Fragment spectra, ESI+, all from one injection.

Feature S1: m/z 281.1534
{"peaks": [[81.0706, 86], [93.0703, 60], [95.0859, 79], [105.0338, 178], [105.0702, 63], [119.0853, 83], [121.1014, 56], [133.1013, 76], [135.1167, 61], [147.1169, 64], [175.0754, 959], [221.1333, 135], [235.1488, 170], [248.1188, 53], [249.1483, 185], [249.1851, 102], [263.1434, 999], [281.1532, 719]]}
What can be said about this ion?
Ion formula C19H21O2+; adduct and structure open. (p = 0.99). Eluted at 618 s.
Annotated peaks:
81.0706 = C6H9+
93.0703 = C7H9+ (loss of C12H12O2)
95.0859 = C7H11+ (loss of C12H10O2)
105.0338 = C7H5O+ (loss of C12H16O)
105.0702 = C8H9+ (loss of C11H12O2)
119.0853 = C9H11+ (loss of C10H10O2)
121.1014 = C9H13+ (loss of C10H8O2)
133.1013 = C10H13+ (loss of C9H8O2)
135.1167 = C10H15+ (loss of C9H6O2)
147.1169 = C11H15+ (loss of C8H6O2)
175.0754 = C11H11O2+ (loss of C8H10)
221.1333 = C17H17+ (loss of C2H4O2)
235.1488 = C18H19+ (loss of CH2O2)
263.1434 = C19H19O+ (loss of H2O)
281.1532 = precursor

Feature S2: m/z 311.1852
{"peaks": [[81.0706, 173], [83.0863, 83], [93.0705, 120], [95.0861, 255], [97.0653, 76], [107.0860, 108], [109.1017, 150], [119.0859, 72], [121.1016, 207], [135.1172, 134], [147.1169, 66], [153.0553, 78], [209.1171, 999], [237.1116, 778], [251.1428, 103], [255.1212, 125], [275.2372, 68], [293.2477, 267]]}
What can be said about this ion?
Likely formula C17H26O5 ([M+H]+, ion C17H27O5+). (p = 0.91). Eluted at 641 s.
Annotated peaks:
81.0706 = C6H9+
83.0863 = C6H11+
93.0705 = C7H9+
95.0861 = C7H11+
97.0653 = C6H9O+
107.0860 = C8H11+
109.1017 = C8H13+
119.0859 = C9H11+ (loss of C8H16O5)
121.1016 = C9H13+ (loss of C8H14O5)
135.1172 = C10H15+ (loss of C7H12O5)
147.1169 = C11H15+ (loss of C6H12O5)
153.0553 = C8H9O3+ (loss of C9H18O2)
209.1171 = C12H17O3+ (loss of C5H10O2)

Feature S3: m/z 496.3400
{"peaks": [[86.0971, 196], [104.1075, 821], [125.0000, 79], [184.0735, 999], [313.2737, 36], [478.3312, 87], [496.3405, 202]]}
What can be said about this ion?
LPC 16:0, C24H50NO7P, [M+H]+; lysophosphatidylcholine by its class-specific fragments. Branching and the place of the chain on the backbone are not determined. Eluted at 616 s.
Annotated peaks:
86.0971 = C5H12N+
104.1075 = C5H14NO+
125.0000 = C2H6O4P+
184.0735 = C5H15NO4P+
478.3312 = C24H49NO6P+ (loss of H2O)
496.3405 = precursor

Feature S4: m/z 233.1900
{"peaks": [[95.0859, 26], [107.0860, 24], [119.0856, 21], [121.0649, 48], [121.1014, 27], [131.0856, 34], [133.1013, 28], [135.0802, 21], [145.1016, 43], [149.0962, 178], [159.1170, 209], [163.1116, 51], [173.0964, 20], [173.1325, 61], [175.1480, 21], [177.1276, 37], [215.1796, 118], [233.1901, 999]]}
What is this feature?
Ion formula C16H25O+; adduct and structure open. (p = 1.00). Eluted at 623 s.
Ranked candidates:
Sclareolide, CC1(C)CCCC2(C)C1CCC1(C)OC(=O)CC12 as [M+H-H2O]+ 45%
CC1(C)CCCC2(C)CC3=C(CC12)C(=O)CC3 as [M+H]+ 5%
C=C(C)C1OC2CCCCC2C2=CCCCC21 as [M+H]+ 3%
none of these 47%
Annotated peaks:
95.0859 = C7H11+ (loss of C9H14O)
107.0860 = C8H11+ (loss of C8H14O)
119.0856 = C9H11+ (loss of C7H14O)
121.0649 = C8H9O+ (loss of C8H16)
121.1014 = C9H13+ (loss of C7H12O)
131.0856 = C10H11+ (loss of C6H14O)
133.1013 = C10H13+ (loss of C6H12O)
135.0802 = C9H11O+ (loss of C7H14)
145.1016 = C11H13+ (loss of C5H12O)
149.0962 = C10H13O+ (loss of C6H12)
159.1170 = C12H15+ (loss of C4H10O)
163.1116 = C11H15O+ (loss of C5H10)
173.1325 = C13H17+ (loss of C3H8O)
175.1480 = C13H19+ (loss of C3H6O)
177.1276 = C12H17O+ (loss of C4H8)
215.1796 = C16H23+ (loss of H2O)
233.1901 = precursor

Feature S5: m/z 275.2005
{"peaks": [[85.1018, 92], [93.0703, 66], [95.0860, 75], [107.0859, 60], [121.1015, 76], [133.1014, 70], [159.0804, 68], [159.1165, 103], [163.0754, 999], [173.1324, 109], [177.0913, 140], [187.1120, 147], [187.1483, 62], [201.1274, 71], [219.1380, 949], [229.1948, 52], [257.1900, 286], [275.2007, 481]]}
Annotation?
Ion formula C18H27O2+; adduct and structure open. (p = 1.00). Eluted at 644 s.
Annotated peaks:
85.1018 = C6H13+ (loss of C12H14O2)
93.0703 = C7H9+ (loss of C11H18O2)
95.0860 = C7H11+ (loss of C11H16O2)
107.0859 = C8H11+ (loss of C10H16O2)
121.1015 = C9H13+ (loss of C9H14O2)
133.1014 = C10H13+ (loss of C8H14O2)
159.0804 = C11H11O+ (loss of C7H16O)
159.1165 = C12H15+ (loss of C6H12O2)
163.0754 = C10H11O2+ (loss of C8H16)
173.1324 = C13H17+ (loss of C5H10O2)
177.0913 = C11H13O2+ (loss of C7H14)
187.1120 = C13H15O+ (loss of C5H12O)
187.1483 = C14H19+ (loss of C4H8O2)
201.1274 = C14H17O+ (loss of C4H10O)
219.1380 = C14H19O2+ (loss of C4H8)
257.1900 = C18H25O+ (loss of H2O)
275.2007 = precursor

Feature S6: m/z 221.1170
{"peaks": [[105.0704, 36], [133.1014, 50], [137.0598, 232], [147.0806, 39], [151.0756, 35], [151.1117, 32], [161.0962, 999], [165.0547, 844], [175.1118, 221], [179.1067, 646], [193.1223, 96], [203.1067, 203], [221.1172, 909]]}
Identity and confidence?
Ion formula C13H17O3+; adduct and structure open. (p = 1.00). Eluted at 623 s.
Annotated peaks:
133.1014 = C10H13+ (loss of C3H4O3)
137.0598 = C8H9O2+ (loss of C5H8O)
161.0962 = C11H13O+ (loss of C2H4O2)
165.0547 = C9H9O3+ (loss of C4H8)
175.1118 = C12H15O+ (loss of CH2O2)
179.1067 = C11H15O2+ (loss of C2H2O)
193.1223 = C12H17O2+ (loss of CO)
203.1067 = C13H15O2+ (loss of H2O)
221.1172 = precursor

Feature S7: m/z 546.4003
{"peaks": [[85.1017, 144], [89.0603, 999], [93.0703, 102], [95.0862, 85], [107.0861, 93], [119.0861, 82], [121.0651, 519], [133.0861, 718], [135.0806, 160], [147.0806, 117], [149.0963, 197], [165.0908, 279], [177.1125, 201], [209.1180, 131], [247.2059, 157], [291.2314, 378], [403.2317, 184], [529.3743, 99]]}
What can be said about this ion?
Ion formula C29H56NO8+; adduct and structure open. (p = 1.00). Eluted at 642 s.
Annotated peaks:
85.1017 = C6H13+
93.0703 = C7H9+
95.0862 = C7H11+
107.0861 = C8H11+
119.0861 = C9H11+
121.0651 = C8H9O+
135.0806 = C9H11O+
147.0806 = C10H11O+
149.0963 = C10H13O+
165.0908 = C10H13O2+
209.1180 = C12H17O3+
247.2059 = C17H27O+
529.3743 = C29H53O8+ (loss of NH3)

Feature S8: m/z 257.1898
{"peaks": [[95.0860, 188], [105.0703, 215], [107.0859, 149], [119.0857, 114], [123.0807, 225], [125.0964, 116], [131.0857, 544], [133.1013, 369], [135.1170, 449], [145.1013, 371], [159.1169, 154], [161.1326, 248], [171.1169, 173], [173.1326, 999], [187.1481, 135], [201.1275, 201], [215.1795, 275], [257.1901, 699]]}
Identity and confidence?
Ion formula C18H25O+; adduct and structure open. (p = 1.00). Eluted at 640 s.
Annotated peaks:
95.0860 = C7H11+ (loss of C11H14O)
105.0703 = C8H9+ (loss of C10H16O)
107.0859 = C8H11+ (loss of C10H14O)
119.0857 = C9H11+ (loss of C9H14O)
123.0807 = C8H11O+ (loss of C10H14)
125.0964 = C8H13O+ (loss of C10H12)
131.0857 = C10H11+ (loss of C8H14O)
133.1013 = C10H13+ (loss of C8H12O)
135.1170 = C10H15+ (loss of C8H10O)
145.1013 = C11H13+ (loss of C7H12O)
159.1169 = C12H15+ (loss of C6H10O)
161.1326 = C12H17+ (loss of C6H8O)
171.1169 = C13H15+ (loss of C5H10O)
173.1326 = C13H17+ (loss of C5H8O)
187.1481 = C14H19+ (loss of C4H6O)
201.1275 = C14H17O+ (loss of C4H8)
215.1795 = C16H23+ (loss of C2H2O)
257.1901 = precursor

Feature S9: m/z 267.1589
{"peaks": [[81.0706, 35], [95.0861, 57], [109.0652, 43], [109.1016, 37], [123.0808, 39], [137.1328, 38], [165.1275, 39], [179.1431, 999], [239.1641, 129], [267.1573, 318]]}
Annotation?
Ion formula C15H23O4+; adduct and structure open. (p = 0.99). Eluted at 634 s.
Annotated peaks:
95.0861 = C7H11+ (loss of C8H12O4)
109.0652 = C7H9O+ (loss of C8H14O3)
179.1431 = C12H19O+ (loss of C3H4O3)
239.1641 = C14H23O3+ (loss of CO)
267.1573 = precursor

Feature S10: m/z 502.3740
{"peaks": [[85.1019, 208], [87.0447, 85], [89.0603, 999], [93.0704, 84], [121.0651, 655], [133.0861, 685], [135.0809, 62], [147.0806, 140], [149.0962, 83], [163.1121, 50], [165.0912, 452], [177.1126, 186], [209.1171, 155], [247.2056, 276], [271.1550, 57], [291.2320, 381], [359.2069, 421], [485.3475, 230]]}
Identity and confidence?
Ion formula C27H52NO7+; adduct and structure open. Likely class: Benzene and substituted derivatives. (p = 1.00). Eluted at 641 s.
Annotated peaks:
85.1019 = C6H13+
87.0447 = C4H7O2+
93.0704 = C7H9+
121.0651 = C8H9O+
135.0809 = C9H11O+
147.0806 = C10H11O+
149.0962 = C10H13O+
163.1121 = C11H15O+
165.0912 = C10H13O2+
209.1171 = C12H17O3+
247.2056 = C17H27O+
271.1550 = C14H23O5+
359.2069 = C18H31O7+ (loss of C9H21N)
485.3475 = C27H49O7+ (loss of NH3)

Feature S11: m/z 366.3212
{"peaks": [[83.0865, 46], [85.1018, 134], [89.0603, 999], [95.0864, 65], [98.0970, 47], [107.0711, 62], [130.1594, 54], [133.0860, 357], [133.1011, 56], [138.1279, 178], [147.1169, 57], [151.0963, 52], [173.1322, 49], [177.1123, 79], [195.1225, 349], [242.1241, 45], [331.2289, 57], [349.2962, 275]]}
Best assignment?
Likely formula C19H40O5 ([M+NH4]+, ion C19H44NO5+). Likely class: Organooxygen compounds. (p = 0.95). Eluted at 640 s.
Ranked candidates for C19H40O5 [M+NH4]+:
2-[2-[2-(2-undecoxyethoxy)ethoxy]ethoxy]ethanol, CCCCCCCCCCCOCCOCCOCCOCCO 49%
none of these 51%
Annotated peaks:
83.0865 = C6H11+
85.1018 = C6H13+
95.0864 = C7H11+
107.0711 = C4H11O3+
133.1011 = C10H13+
147.1169 = C11H15+
151.0963 = C6H15O4+
173.1322 = C13H17+ (loss of C6H27NO5)
195.1225 = C8H19O5+ (loss of C11H25N)
349.2962 = C19H41O5+ (loss of NH3)

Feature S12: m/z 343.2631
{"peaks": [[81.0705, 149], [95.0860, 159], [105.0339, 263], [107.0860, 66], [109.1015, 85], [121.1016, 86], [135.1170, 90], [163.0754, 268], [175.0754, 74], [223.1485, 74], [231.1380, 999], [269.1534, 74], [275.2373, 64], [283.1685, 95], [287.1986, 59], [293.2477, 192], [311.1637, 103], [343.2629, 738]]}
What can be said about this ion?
Ion formula C23H35O2+; adduct and structure open. (p = 0.98). Eluted at 628 s.
Annotated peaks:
81.0705 = C6H9+
95.0860 = C7H11+
105.0339 = C7H5O+
107.0860 = C8H11+
109.1015 = C8H13+
121.1016 = C9H13+
135.1170 = C10H15+
163.0754 = C10H11O2+ (loss of C13H24)
175.0754 = C11H11O2+ (loss of C12H24)
231.1380 = C15H19O2+ (loss of C8H16)
275.2373 = C19H31O+ (loss of C4H4O)
293.2477 = C19H33O2+ (loss of C4H2)
343.2629 = precursor

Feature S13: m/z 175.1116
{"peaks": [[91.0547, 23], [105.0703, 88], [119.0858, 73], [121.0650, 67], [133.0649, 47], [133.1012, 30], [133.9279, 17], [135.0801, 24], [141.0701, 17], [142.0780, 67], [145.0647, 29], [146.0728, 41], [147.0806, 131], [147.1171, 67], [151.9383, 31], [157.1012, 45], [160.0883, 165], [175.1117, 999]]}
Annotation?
Ion formula C12H15O+; adduct and structure open. (p = 1.00). Eluted at 621 s.
Annotated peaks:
91.0547 = C7H7+ (loss of C5H8O)
105.0703 = C8H9+ (loss of C4H6O)
119.0858 = C9H11+ (loss of C3H4O)
121.0650 = C8H9O+ (loss of C4H6)
133.0649 = C9H9O+ (loss of C3H6)
133.1012 = C10H13+ (loss of C2H2O)
135.0801 = C9H11O+ (loss of C3H4)
141.0701 = C11H9+ (loss of CH6O)
142.0780 = C11H10+•
145.0647 = C10H9O+ (loss of C2H6)
146.0728 = C10H10O+•
147.0806 = C10H11O+ (loss of C2H4)
147.1171 = C11H15+ (loss of CO)
157.1012 = C12H13+ (loss of H2O)
160.0883 = C11H12O+•
175.1117 = precursor

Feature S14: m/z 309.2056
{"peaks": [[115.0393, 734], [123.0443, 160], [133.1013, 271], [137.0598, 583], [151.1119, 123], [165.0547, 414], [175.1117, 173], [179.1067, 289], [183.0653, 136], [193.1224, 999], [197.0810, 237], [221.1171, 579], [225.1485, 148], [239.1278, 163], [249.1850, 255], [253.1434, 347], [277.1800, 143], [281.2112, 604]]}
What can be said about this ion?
Ion formula C18H29O4+; adduct and structure open. (p = 1.00). Eluted at 633 s.
Annotated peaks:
115.0393 = C5H7O3+ (loss of C13H22O)
123.0443 = C7H7O2+ (loss of C11H22O2)
133.1013 = C10H13+ (loss of C8H16O4)
137.0598 = C8H9O2+ (loss of C10H20O2)
151.1119 = C10H15O+ (loss of C8H14O3)
165.0547 = C9H9O3+ (loss of C9H20O)
175.1117 = C12H15O+ (loss of C6H14O3)
179.1067 = C11H15O2+ (loss of C7H14O2)
183.0653 = C9H11O4+ (loss of C9H18)
193.1224 = C12H17O2+ (loss of C6H12O2)
197.0810 = C10H13O4+ (loss of C8H16)
221.1171 = C13H17O3+ (loss of C5H12O)
225.1485 = C13H21O3+ (loss of C5H8O)
239.1278 = C13H19O4+ (loss of C5H10)
249.1850 = C16H25O2+ (loss of C2H4O2)
253.1434 = C14H21O4+ (loss of C4H8)
277.1800 = C17H25O3+ (loss of CH4O)
281.2112 = C17H29O3+ (loss of CO)

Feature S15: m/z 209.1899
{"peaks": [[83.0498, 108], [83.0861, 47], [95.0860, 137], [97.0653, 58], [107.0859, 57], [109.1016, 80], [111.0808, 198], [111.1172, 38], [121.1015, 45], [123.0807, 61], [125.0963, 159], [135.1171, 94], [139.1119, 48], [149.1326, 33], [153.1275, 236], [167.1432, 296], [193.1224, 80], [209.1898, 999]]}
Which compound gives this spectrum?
Ion formula C14H25O+; adduct and structure open. (p = 1.00). Eluted at 625 s.
Annotated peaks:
83.0498 = C5H7O+ (loss of C9H18)
83.0861 = C6H11+ (loss of C8H14O)
95.0860 = C7H11+ (loss of C7H14O)
97.0653 = C6H9O+ (loss of C8H16)
107.0859 = C8H11+ (loss of C6H14O)
109.1016 = C8H13+ (loss of C6H12O)
111.0808 = C7H11O+ (loss of C7H14)
111.1172 = C8H15+ (loss of C6H10O)
121.1015 = C9H13+ (loss of C5H12O)
123.0807 = C8H11O+ (loss of C6H14)
125.0963 = C8H13O+ (loss of C6H12)
135.1171 = C10H15+ (loss of C4H10O)
139.1119 = C9H15O+ (loss of C5H10)
149.1326 = C11H17+ (loss of C3H8O)
153.1275 = C10H17O+ (loss of C4H8)
167.1432 = C11H19O+ (loss of C3H6)
209.1898 = precursor

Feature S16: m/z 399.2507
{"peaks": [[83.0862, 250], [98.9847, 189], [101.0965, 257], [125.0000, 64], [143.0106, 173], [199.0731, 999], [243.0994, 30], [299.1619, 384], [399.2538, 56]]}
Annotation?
Neutral formula C18H39O7P ([M+H]+); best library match Tri(butoxyethyl)phosphate, SMILES CCCCOCCOP(=O)(OCCOCCCC)OCCOCCCC. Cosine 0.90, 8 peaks. Eluted at 624 s.
Annotated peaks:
83.0862 = C6H11+
98.9847 = H4O4P+
101.0965 = C6H13O+ (*CCOCCCC)
125.0000 = C2H6O4P+
143.0106 = C2H8O5P+
199.0731 = C6H16O5P+
243.0994 = C8H20O6P+ (loss of C10H20O)
299.1619 = C12H28O6P+ (*OP(=O)(OCCOCCCC)OCCOCCCC)
399.2538 = precursor

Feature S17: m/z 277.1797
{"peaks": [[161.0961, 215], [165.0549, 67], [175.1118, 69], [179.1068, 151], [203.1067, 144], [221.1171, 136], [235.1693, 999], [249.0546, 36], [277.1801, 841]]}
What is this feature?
Ion formula C17H25O3+; adduct and structure open. (p = 1.00). Eluted at 626 s.
Ranked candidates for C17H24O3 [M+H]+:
CC(=O)OC=C1C=C(C(C)(C)C)C(=O)C(C(C)(C)C)=C1 26%
(3,6-ditert-butyl-2-formylphenyl) acetate, CC(=O)Oc1c(C(C)(C)C)ccc(C(C)(C)C)c1C=O 3%
none of these 71%
Annotated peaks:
161.0961 = C11H13O+ (loss of C6H12O2)
165.0549 = C9H9O3+ (loss of C8H16)
175.1118 = C12H15O+ (loss of C5H10O2)
179.1068 = C11H15O2+ (loss of C6H10O)
203.1067 = C13H15O2+ (loss of C4H10O)
221.1171 = C13H17O3+ (loss of C4H8)
235.1693 = C15H23O2+ (loss of C2H2O)
277.1801 = precursor

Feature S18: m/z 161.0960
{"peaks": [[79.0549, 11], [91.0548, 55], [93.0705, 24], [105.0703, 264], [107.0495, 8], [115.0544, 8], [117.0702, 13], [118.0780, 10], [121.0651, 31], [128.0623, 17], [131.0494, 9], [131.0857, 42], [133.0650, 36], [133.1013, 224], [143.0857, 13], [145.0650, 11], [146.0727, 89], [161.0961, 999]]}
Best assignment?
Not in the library, but it fragments like 4-Phenyl-3-buten-2-one (CC(=O)C=Cc1ccccc1) offset by +14.0157 = +CH2. That gives C11H12O ([M+H]+). Most simply one more CH2 (methylated form or homolog), position undetermined. Treat the relationship as a lead only. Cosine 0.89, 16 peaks. Eluted at 621 s.
Annotated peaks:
79.0549 = C6H7+ (loss of C5H6O)
91.0548 = C7H7+ (loss of C4H6O)
93.0705 = C7H9+ (loss of C4H4O)
105.0703 = C8H9+ (loss of C3H4O)
107.0495 = C7H7O+ (loss of C4H6)
115.0544 = C9H7+ (loss of C2H6O)
117.0702 = C9H9+ (loss of C2H4O)
121.0651 = C8H9O+ (loss of C3H4)
131.0494 = C9H7O+ (loss of C2H6)
131.0857 = C10H11+ (loss of CH2O)
133.1013 = C10H13+ (loss of CO)
143.0857 = C11H11+ (loss of H2O)
145.0650 = C10H9O+ (loss of CH4)
146.0727 = C10H10O+•
161.0961 = precursor

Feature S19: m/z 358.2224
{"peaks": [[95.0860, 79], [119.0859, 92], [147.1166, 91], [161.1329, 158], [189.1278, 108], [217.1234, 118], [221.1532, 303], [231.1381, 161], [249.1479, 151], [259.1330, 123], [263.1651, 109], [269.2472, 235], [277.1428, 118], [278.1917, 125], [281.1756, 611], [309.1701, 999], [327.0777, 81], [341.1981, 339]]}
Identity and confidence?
Likely formula C18H28O6 ([M+NH4]+, ion C18H32NO6+). (p = 0.99). Eluted at 613 s.
Annotated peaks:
95.0860 = C7H11+
119.0859 = C9H11+
147.1166 = C11H15+
161.1329 = C12H17+ (loss of C6H15NO6)
189.1278 = C13H17O+ (loss of C5H15NO5)
231.1381 = C15H19O2+ (loss of C3H13NO4)
259.1330 = C16H19O3+ (loss of C2H13NO3)
263.1651 = C16H23O3+ (loss of C2H9NO3)
281.1756 = C16H25O4+ (loss of C2H7NO2)
309.1701 = C17H25O5+ (loss of CH7NO)
341.1981 = C18H29O6+ (loss of NH3)

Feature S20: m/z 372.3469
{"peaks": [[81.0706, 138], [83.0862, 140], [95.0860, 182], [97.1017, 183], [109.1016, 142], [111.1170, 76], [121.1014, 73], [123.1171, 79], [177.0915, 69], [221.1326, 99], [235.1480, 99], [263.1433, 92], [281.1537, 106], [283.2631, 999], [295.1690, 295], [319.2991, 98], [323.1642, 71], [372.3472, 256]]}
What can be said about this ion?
Ion formula C22H46NO3+; adduct and structure open. (p = 0.94). Eluted at 630 s.
Annotated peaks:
81.0706 = C6H9+
83.0862 = C6H11+
95.0860 = C7H11+
97.1017 = C7H13+
109.1016 = C8H13+
111.1170 = C8H15+
121.1014 = C9H13+
123.1171 = C9H15+
283.2631 = C18H35O2+ (loss of C4H11NO)
372.3472 = precursor

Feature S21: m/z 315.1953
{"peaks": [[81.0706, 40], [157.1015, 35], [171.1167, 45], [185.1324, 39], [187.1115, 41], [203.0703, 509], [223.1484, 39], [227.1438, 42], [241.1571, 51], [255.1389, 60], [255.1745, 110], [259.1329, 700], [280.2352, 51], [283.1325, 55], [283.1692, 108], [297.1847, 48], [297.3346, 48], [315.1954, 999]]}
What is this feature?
Ion formula C20H27O3+; adduct and structure open. (p = 1.00). Eluted at 632 s.
Annotated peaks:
81.0706 = C6H9+
157.1015 = C12H13+ (loss of C8H14O3)
171.1167 = C13H15+ (loss of C7H12O3)
185.1324 = C14H17+ (loss of C6H10O3)
187.1115 = C13H15O+ (loss of C7H12O2)
203.0703 = C12H11O3+ (loss of C8H16)
223.1484 = C17H19+ (loss of C3H8O3)
227.1438 = C16H19O+ (loss of C4H8O2)
255.1389 = C17H19O2+ (loss of C3H8O)
255.1745 = C18H23O+ (loss of C2H4O2)
259.1329 = C16H19O3+ (loss of C4H8)
315.1954 = precursor

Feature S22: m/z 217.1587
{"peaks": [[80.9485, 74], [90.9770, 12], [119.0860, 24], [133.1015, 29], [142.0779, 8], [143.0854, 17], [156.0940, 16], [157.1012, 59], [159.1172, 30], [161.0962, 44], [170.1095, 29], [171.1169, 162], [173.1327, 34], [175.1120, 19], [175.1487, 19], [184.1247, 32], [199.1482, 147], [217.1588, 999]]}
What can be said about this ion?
Ion formula C15H21O+; adduct and structure open. (p = 1.00). Eluted at 637 s.
Annotated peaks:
119.0860 = C9H11+ (loss of C6H10O)
133.1015 = C10H13+ (loss of C5H8O)
143.0854 = C11H11+ (loss of C4H10O)
157.1012 = C12H13+ (loss of C3H8O)
159.1172 = C12H15+ (loss of C3H6O)
161.0962 = C11H13O+ (loss of C4H8)
170.1095 = C13H14+•
171.1169 = C13H15+ (loss of C2H6O)
173.1327 = C13H17+ (loss of C2H4O)
175.1120 = C12H15O+ (loss of C3H6)
175.1487 = C13H19+ (loss of C2H2O)
184.1247 = C14H16+•
199.1482 = C15H19+ (loss of H2O)
217.1588 = precursor

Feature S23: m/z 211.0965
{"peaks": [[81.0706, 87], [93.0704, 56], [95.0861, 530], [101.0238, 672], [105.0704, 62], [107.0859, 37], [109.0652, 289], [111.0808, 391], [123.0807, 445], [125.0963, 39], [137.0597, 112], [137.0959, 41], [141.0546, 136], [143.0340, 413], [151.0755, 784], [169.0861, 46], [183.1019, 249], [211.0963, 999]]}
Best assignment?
Ion formula C11H15O4+; adduct and structure open. (p = 1.00). Eluted at 620 s.
Annotated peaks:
81.0706 = C6H9+ (loss of C5H6O4)
93.0704 = C7H9+ (loss of C4H6O4)
95.0861 = C7H11+ (loss of C4H4O4)
101.0238 = C4H5O3+ (loss of C7H10O)
105.0704 = C8H9+ (loss of C3H6O4)
107.0859 = C8H11+ (loss of C3H4O4)
109.0652 = C7H9O+ (loss of C4H6O3)
111.0808 = C7H11O+ (loss of C4H4O3)
123.0807 = C8H11O+ (loss of C3H4O3)
125.0963 = C8H13O+ (loss of C3H2O3)
137.0597 = C8H9O2+ (loss of C3H6O2)
137.0959 = C9H13O+ (loss of C2H2O3)
141.0546 = C7H9O3+ (loss of C4H6O)
143.0340 = C6H7O4+ (loss of C5H8)
151.0755 = C9H11O2+ (loss of C2H4O2)
169.0861 = C9H13O3+ (loss of C2H2O)
183.1019 = C10H15O3+ (loss of CO)
211.0963 = precursor

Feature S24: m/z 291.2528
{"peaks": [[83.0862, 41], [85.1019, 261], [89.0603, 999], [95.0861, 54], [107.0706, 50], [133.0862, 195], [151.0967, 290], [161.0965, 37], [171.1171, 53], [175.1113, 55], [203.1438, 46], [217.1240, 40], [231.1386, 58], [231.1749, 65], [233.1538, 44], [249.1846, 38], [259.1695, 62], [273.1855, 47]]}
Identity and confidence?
Likely formula C16H34O4 ([M+H]+, ion C16H35O4+). (p = 0.93). Eluted at 621 s.
Ranked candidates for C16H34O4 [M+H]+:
2-[2-(2-decoxyethoxy)ethoxy]ethanol, CCCCCCCCCCOCCOCCOCCO 30%
2-[2-[2-(8-methylnonoxy)ethoxy]ethoxy]ethanol, CC(C)CCCCCCCOCCOCCOCCO 16%
2-[2-[2-(7-methylnonoxy)ethoxy]ethoxy]ethanol, CCC(C)CCCCCCOCCOCCOCCO 6%
2-[2-[2-(3-methylnonoxy)ethoxy]ethoxy]ethanol, CCCCCCC(C)CCOCCOCCOCCO 6%
none of these 42%
Annotated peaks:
83.0862 = C6H11+
85.1019 = C6H13+
95.0861 = C7H11+ (loss of C9H24O4)
107.0706 = C4H11O3+ (loss of C12H24O)
151.0967 = C6H15O4+ (loss of C10H20)

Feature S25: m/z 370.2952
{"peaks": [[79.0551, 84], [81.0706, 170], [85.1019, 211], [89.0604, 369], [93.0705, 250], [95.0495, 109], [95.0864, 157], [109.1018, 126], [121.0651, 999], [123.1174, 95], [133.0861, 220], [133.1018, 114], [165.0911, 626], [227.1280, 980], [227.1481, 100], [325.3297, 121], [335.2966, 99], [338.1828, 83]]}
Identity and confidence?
Likely formula C21H36O4 ([M+NH4]+, ion C21H40NO4+). (p = 0.94). Eluted at 644 s.
Ranked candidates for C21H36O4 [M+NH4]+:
CCCCCCC(C)(C)c1ccc(OCCOCCOCCO)cc1 29%
none of these 71%
Annotated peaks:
79.0551 = C6H7+
81.0706 = C6H9+
85.1019 = C6H13+
93.0705 = C7H9+
95.0495 = C6H7O+
95.0864 = C7H11+
109.1018 = C8H13+
121.0651 = C8H9O+
123.1174 = C9H15+
133.1018 = C10H13+
165.0911 = C10H13O2+
227.1280 = C12H19O4+ (loss of C9H21N)

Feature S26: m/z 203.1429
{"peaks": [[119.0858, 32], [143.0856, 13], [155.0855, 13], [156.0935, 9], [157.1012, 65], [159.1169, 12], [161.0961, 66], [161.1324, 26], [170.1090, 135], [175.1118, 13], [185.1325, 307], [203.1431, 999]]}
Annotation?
Ion formula C14H19O+; adduct and structure open. (p = 1.00). Eluted at 622 s.
Annotated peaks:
119.0858 = C9H11+ (loss of C5H8O)
143.0856 = C11H11+ (loss of C3H8O)
155.0855 = C12H11+ (loss of C2H8O)
157.1012 = C12H13+ (loss of C2H6O)
161.0961 = C11H13O+ (loss of C3H6)
161.1324 = C12H17+ (loss of C2H2O)
170.1090 = C13H14+•
175.1118 = C12H15O+ (loss of C2H4)
185.1325 = C14H17+ (loss of H2O)
203.1431 = precursor

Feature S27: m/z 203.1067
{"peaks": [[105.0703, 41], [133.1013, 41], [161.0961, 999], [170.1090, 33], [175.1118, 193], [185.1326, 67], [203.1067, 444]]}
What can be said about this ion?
Ion formula C13H15O2+; adduct and structure open. (p = 1.00). Eluted at 621 s.
Annotated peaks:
105.0703 = C8H9+ (loss of C5H6O2)
133.1013 = C10H13+ (loss of C3H2O2)
161.0961 = C11H13O+ (loss of C2H2O)
175.1118 = C12H15O+ (loss of CO)
203.1067 = precursor

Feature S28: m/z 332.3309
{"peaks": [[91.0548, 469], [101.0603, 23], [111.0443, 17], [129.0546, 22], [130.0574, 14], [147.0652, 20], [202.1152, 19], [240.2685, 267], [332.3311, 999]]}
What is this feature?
Benzyl-dimethyl-tetradecylammonium, CCCCCCCCCCCCCC[N+](C)(C)Cc1ccccc1 or a close isomer (C23H42N, [M]+). Likely class: Benzene and substituted derivatives. (p = 0.96). Eluted at 626 s.
Ranked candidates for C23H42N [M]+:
Benzyl-dimethyl-tetradecylammonium, CCCCCCCCCCCCCC[N+](C)(C)Cc1ccccc1 96%
none of these 4%
Annotated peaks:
91.0548 = C7H7+
240.2685 = C16H34N+ (loss of C7H8)
332.3311 = precursor

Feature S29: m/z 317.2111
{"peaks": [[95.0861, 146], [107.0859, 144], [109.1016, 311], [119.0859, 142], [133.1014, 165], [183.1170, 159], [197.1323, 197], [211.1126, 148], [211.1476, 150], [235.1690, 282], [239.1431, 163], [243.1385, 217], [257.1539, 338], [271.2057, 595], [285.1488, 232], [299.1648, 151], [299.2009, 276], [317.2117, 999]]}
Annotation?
Ion formula C20H29O3+; adduct and structure open. (p = 0.99). Eluted at 613 s.
Annotated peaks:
95.0861 = C7H11+
107.0859 = C8H11+
109.1016 = C8H13+
119.0859 = C9H11+ (loss of C11H18O3)
133.1014 = C10H13+ (loss of C10H16O3)
183.1170 = C14H15+ (loss of C6H14O3)
197.1323 = C15H17+ (loss of C5H12O3)
239.1431 = C17H19O+ (loss of C3H10O2)
243.1385 = C16H19O2+ (loss of C4H10O)
257.1539 = C17H21O2+ (loss of C3H8O)
271.2057 = C19H27O+ (loss of CH2O2)
299.2009 = C20H27O2+ (loss of H2O)
317.2117 = precursor

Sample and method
Source given for the study: environmental samples
MS platform: Q Exactive
Study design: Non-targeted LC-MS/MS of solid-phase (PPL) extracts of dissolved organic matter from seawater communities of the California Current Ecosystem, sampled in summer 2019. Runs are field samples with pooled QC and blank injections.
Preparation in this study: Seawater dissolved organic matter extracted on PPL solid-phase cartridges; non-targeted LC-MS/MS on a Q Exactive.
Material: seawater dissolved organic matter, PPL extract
Extract: PPL solid-phase extraction
Setting: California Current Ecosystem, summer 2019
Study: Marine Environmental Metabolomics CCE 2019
